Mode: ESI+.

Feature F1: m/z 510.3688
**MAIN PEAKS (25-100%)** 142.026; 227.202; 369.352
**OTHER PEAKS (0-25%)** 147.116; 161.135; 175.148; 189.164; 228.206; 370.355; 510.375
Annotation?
The precursor loses C2H8NO4P (phosphoethanolamine) to 369.352. Level 3: C29H52NO4P | [M+H]+ | CC(C)CCCC(C)C1CCC2C3CC=C4CC(OP(=O)(O)OCCN)CCC4(C)C3CCC12C or isomer. RT 7.0 min.

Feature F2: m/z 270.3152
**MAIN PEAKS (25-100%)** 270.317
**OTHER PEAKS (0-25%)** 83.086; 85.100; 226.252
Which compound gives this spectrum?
Peaks explained: 226.252 C15H32N+, 83.086 C6H11+. The ion is C18H40N+. Class: Organonitrogen compounds. Estimated probability 1.00. RT 7.2 min.

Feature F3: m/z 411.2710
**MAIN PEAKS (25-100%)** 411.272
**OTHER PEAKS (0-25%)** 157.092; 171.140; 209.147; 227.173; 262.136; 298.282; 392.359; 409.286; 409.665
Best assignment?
Unknown. RT 7.5 min.

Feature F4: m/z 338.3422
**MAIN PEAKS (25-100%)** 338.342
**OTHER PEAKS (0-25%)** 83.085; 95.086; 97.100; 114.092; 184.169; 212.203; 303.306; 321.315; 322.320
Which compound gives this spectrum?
Fragments: 321.315 C22H41O+, 303.306 C22H39+, 83.085 C6H11+. Ion C22H44NO+, likely [M+H]+ of C22H43NO; structure open. Estimated probability 0.97. RT 8.4 min.

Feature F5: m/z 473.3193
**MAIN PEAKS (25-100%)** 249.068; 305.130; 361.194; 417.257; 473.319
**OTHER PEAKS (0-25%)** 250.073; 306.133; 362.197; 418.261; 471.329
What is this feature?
Peaks explained: 417.257 C25H38O3P+, 361.194 C21H30O3P+, 305.130 C17H22O3P+. Ion C29H46O3P+, likely [M+H]+ of C29H45O3P; structure open. Class: Benzene and substituted derivatives. Estimated probability 0.93. RT 8.4 min.
Ranked candidates for C29H45O3P [M+H]+: CC(C)(C)c1ccc(OP(C)(=O)Oc2ccc(C(C)(C)C)cc2C(C)(C)C)c(C(C)(C)C)c1, p=0.25 | bis(2,4-ditert-butylphenyl) methyl phosphite, COP(Oc1ccc(C(C)(C)C)cc1C(C)(C)C)Oc1ccc(C(C)(C)C)cc1C(C)(C)C, p=0.14 | Cc1cc(C(C)(C)C)c(OP(O)Oc2ccc(C(C)(C)C)cc2C(C)(C)C)c(C(C)(C)C)c1, p=0.11 | something else, p=0.50

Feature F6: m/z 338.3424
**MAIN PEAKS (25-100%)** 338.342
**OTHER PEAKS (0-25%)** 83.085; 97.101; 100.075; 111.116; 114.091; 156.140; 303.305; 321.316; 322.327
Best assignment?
Ion C22H44NO+, likely [M+H]+ of C22H43NO; structure open. Class: Fatty Acyls. Estimated probability 0.97. RT 8.4 min.

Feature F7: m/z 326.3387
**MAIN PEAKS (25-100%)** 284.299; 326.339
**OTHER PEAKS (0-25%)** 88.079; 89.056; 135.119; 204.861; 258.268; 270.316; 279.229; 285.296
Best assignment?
Not annotated. RT 8.4 min.

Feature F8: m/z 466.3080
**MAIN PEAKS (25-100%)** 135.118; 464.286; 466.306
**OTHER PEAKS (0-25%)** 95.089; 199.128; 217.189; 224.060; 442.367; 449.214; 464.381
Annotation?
No confident match or formula. RT 8.5 min.

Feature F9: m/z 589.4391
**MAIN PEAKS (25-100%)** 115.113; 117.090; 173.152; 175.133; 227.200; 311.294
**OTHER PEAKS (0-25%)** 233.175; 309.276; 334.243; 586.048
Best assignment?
Unknown. RT 8.6 min.

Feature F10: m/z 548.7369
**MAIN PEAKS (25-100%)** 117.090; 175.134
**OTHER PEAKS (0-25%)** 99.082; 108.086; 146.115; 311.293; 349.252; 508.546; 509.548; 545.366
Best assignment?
Unassigned. RT 8.8 min.

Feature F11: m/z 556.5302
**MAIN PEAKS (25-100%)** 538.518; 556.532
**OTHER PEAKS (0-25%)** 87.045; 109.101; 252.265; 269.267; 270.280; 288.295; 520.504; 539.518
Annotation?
Fragment formulas: 538.518 C34H68NO3+, 520.504 C34H66NO2+. The ion is C34H70NO4+. Class: Sphingolipids. Estimated probability 0.94. RT 9.3 min.

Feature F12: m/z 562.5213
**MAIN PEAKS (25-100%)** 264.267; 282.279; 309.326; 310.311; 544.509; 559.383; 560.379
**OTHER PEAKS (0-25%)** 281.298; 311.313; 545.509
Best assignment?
Peaks explained: 310.311 C20H40NO+, 282.279 C18H36NO+. Head-group and chain ions give ceramide: Cer 18:1;O2/18:2, C36H67NO3, [M+H]+. RT 9.5 min.

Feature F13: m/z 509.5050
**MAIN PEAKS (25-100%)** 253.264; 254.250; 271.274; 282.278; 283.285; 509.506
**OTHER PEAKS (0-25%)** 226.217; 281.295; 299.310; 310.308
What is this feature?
Main product ions: 310.308 C20H40NO+, 282.278 C18H36NO+, 281.295 C18H37N2+, 271.274 C16H35N2O+, 253.264 C16H33N2+, 226.217 C14H28NO+. Ion C32H65N2O2+, likely [M+H]+ of C32H64N2O2; structure open. Class: Fatty Acyls. Estimated probability 0.92. RT 9.7 min.
Ranked candidates for C32H64N2O2 [M+H]+: N-[2-(tetradecanoylamino)ethyl]hexadecanamide, CCCCCCCCCCCCCCCC(=O)NCCNC(=O)CCCCCCCCCCCCC, p=0.50 | something else, p=0.50

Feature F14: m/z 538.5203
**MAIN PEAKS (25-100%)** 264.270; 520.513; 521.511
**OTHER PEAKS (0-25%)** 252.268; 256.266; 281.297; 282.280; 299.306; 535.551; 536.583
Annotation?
Fragments: 282.280 C18H36NO+, 252.268 C17H34N+. Cer 18:1;O2/16:0, C34H67NO3, [M+H]+; ceramide by its class-specific fragments. Double-bond positions are not determined. RT 9.9 min.

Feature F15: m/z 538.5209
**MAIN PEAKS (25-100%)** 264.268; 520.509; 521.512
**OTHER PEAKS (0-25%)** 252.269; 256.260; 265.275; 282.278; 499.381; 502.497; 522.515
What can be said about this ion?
Fragments are those of a ceramide. Mass fits Cer 18:1;O2/16:0, C34H67NO3, as [M+H]+. Double-bond positions are not determined. RT 9.9 min.

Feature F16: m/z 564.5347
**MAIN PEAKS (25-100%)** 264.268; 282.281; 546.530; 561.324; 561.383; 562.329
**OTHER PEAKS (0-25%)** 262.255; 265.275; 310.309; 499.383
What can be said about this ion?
Peaks explained: 310.309 C20H40NO+, 264.268 C18H34N+. [M+H]+ of Cer 18:1;O2/18:1, C36H69NO3 (rule-based lipid annotation). RT 9.9 min.

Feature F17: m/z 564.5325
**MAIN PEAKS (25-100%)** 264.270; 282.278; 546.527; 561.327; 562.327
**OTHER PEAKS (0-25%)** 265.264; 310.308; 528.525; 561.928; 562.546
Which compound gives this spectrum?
Fragments: 310.308 C20H40NO+, 282.278 C18H36NO+. Level 3: Cer 18:1;O2/18:1 | C36H69NO3 | [M+H]+. RT 10.0 min.

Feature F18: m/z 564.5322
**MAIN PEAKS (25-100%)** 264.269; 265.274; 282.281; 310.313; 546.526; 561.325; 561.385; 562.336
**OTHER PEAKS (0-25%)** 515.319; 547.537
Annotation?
Assigned ions: 546.526 C36H68NO2+, 264.269 C18H34N+. Cer 18:1;O2/18:1, C36H69NO3, [M+H]+; ceramide by its class-specific fragments. Double-bond positions are not determined. RT 10.0 min.

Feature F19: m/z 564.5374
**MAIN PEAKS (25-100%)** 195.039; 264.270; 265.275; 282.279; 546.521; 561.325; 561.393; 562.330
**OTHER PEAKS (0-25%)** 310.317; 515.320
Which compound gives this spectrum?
Fragments: 546.521 C36H68NO2+, 282.279 C18H36NO+. Fragments are those of a ceramide. Mass fits Cer 18:1;O2/18:1, C36H69NO3, as [M+H]+. Double-bond positions are not determined. RT 10.0 min.

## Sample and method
Sample origin: Homo sapiens
MS platform: maXis
Study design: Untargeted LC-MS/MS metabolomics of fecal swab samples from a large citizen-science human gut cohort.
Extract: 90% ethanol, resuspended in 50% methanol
Clinical group: healthy
Material: feces
Dataset: AmericanGut3K dataset
